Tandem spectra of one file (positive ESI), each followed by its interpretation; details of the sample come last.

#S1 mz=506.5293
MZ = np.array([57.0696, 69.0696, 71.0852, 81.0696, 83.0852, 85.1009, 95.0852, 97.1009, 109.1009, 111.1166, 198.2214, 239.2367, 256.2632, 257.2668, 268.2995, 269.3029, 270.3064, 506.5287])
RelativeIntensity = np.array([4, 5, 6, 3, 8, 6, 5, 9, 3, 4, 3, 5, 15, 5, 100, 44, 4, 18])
annotation = ["", "C5H9+", "C5H11+", "", "C6H11+", "C6H13+", "C7H11+", "C7H13+", "", "C8H15+", "", "C16H31O+", "C16H34NO+", "", "C18H38N+", "", "", "C34H68NO+ (precursor)"]
Identity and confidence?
Composition C34H68NO+; not identified further. Class: Fatty Acyls. (p = 1.00). RT 1306 s.

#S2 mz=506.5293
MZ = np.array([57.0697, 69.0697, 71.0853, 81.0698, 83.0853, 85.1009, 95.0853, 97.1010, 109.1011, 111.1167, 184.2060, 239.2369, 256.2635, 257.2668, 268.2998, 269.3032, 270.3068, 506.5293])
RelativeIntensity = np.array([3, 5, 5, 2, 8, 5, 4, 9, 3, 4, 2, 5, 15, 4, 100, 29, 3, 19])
annotation = ["", "C5H9+", "C5H11+", "", "C6H11+", "C6H13+", "C7H11+", "C7H13+", "", "C8H15+", "", "C16H31O+", "C16H34NO+", "", "C18H38N+", "", "", "C34H68NO+ (precursor)"]
Identity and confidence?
Composition C34H68NO+; not identified further. Class: Fatty Acyls. (p = 1.00). RT 1333 s.

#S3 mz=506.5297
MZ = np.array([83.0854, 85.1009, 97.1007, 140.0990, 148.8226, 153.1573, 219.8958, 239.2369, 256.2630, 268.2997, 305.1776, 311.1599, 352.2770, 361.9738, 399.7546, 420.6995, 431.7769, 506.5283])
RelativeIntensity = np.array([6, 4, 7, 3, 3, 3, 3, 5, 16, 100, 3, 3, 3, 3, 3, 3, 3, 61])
annotation = ["C6H11+", "C6H13+", "C7H13+", "", "", "", "", "C16H31O+", "C16H34NO+", "C18H38N+", "", "", "", "", "", "", "", "C34H68NO+ (precursor)"]
Annotation?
Ion C34H68NO+, likely [M+H]+ of C34H67NO; structure open. (p = 0.96). RT 1332 s.
Possible structures for C34H67NO [M+H]+ (probability): 30% N-[(Z)-octadec-9-enyl]hexadecanamide, CCCCCCCCC=CCCCCCCCCNC(=O)CCCCCCCCCCCCCCC; 70% none of these

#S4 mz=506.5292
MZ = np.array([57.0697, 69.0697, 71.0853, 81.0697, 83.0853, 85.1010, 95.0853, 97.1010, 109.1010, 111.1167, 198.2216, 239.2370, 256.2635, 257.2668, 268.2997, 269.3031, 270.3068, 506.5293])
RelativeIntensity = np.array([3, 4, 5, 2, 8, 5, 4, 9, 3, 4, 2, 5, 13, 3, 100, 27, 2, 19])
annotation = ["", "C5H9+", "C5H11+", "", "C6H11+", "C6H13+", "C7H11+", "C7H13+", "", "", "", "C16H31O+", "C16H34NO+", "", "C18H38N+", "", "", "C34H68NO+ (precursor)"]
Best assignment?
Composition C34H68NO+; not identified further. Class: Fatty Acyls. (p = 1.00). RT 1323 s.

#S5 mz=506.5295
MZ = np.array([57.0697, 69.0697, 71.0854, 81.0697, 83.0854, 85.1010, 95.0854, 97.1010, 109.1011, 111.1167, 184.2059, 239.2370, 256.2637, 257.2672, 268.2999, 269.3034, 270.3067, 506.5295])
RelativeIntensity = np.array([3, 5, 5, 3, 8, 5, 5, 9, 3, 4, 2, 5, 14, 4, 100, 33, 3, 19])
annotation = ["", "C5H9+", "C5H11+", "", "C6H11+", "C6H13+", "C7H11+", "C7H13+", "", "C8H15+", "", "C16H31O+", "C16H34NO+", "", "C18H38N+", "", "", "C34H68NO+ (precursor)"]
Best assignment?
Composition C34H68NO+; not identified further. Class: Fatty Acyls. (p = 1.00). RT 1305 s.

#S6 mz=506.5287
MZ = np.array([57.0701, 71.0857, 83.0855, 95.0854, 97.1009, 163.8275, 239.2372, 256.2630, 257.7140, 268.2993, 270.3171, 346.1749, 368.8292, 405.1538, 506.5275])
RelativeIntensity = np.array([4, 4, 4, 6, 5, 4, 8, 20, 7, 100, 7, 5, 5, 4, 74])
annotation = ["C4H9+", "C5H11+", "C6H11+", "C7H11+", "C7H13+", "", "C16H31O+", "C16H34NO+", "", "C18H38N+", "", "", "", "", "C34H68NO+ (precursor)"]
What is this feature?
Ion C34H68NO+, likely [M+H]+ of C34H67NO; structure open. Class: Fatty Acyls. (p = 0.94). RT 1351 s.
Possible structures for C34H67NO [M+H]+ (probability): 50% N-[(Z)-octadec-9-enyl]hexadecanamide, CCCCCCCCC=CCCCCCCCCNC(=O)CCCCCCCCCCCCCCC; 50% none of these

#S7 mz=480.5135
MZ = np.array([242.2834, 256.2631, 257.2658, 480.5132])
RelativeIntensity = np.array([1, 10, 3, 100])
annotation = ["C16H36N+", "C16H34NO+", "", "C32H66NO+ (precursor)"]
Annotation?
Composition C32H66NO+; not identified further. (p = 0.99). RT 1314 s.

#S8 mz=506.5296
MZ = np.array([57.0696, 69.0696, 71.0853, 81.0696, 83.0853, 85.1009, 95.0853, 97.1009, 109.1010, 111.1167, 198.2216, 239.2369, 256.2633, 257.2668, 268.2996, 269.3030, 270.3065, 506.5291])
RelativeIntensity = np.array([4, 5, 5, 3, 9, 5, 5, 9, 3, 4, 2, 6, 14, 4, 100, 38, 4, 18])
annotation = ["", "C5H9+", "C5H11+", "", "C6H11+", "C6H13+", "C7H11+", "C7H13+", "", "C8H15+", "", "C16H31O+", "C16H34NO+", "", "C18H38N+", "", "", "C34H68NO+ (precursor)"]
What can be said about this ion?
Composition C34H68NO+; not identified further. Class: Fatty Acyls. (p = 1.00). RT 1315 s.

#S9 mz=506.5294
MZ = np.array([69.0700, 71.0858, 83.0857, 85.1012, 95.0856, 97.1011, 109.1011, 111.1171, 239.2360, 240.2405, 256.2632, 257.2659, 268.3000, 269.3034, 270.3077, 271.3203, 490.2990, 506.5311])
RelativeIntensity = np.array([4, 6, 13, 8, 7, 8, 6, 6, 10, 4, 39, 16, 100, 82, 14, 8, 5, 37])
annotation = ["C5H9+", "C5H11+", "C6H11+", "C6H13+", "C7H11+", "C7H13+", "C8H13+", "C8H15+", "C16H31O+", "", "C16H34NO+", "", "C18H38N+", "", "", "", "", "C34H68NO+ (precursor)"]
Identity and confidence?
Ion C34H68NO+, likely [M+H]+ of C34H67NO; structure open. Class: Fatty Acyls. (p = 0.96). RT 1360 s.
Possible structures for C34H67NO [M+H]+ (probability): 51% N-[(Z)-octadec-9-enyl]hexadecanamide, CCCCCCCCC=CCCCCCCCCNC(=O)CCCCCCCCCCCCCCC; 49% none of these

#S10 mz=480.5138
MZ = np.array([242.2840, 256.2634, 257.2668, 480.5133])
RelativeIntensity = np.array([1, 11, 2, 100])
annotation = ["C16H36N+", "C16H34NO+", "", "C32H66NO+ (precursor)"]
What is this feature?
Composition C32H66NO+; not identified further. (p = 1.00). RT 1288 s.

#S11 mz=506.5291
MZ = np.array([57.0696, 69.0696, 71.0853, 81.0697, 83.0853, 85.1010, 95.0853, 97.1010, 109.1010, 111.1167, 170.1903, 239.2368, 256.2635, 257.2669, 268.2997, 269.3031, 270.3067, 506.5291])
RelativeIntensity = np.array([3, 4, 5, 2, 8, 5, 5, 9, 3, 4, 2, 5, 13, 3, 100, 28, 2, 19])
annotation = ["", "C5H9+", "C5H11+", "", "C6H11+", "C6H13+", "C7H11+", "C7H13+", "", "", "", "C16H31O+", "C16H34NO+", "", "C18H38N+", "", "", "C34H68NO+ (precursor)"]
Best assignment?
Composition C34H68NO+; not identified further. Class: Fatty Acyls. (p = 1.00). RT 1314 s.

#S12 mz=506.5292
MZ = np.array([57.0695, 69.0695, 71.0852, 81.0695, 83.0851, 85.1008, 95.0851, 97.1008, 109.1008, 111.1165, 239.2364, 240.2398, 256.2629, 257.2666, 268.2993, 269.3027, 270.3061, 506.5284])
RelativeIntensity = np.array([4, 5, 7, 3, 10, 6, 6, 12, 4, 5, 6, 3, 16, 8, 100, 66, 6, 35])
annotation = ["", "C5H9+", "C5H11+", "", "C6H11+", "C6H13+", "C7H11+", "C7H13+", "", "C8H15+", "C16H31O+", "", "C16H34NO+", "", "C18H38N+", "", "", "C34H68NO+ (precursor)"]
Identity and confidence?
Composition C34H68NO+; not identified further. Class: Fatty Acyls. (p = 1.00). RT 1297 s.

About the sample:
Acquired on: LTQ Orbitrap Elite
Run type: blank
Dataset: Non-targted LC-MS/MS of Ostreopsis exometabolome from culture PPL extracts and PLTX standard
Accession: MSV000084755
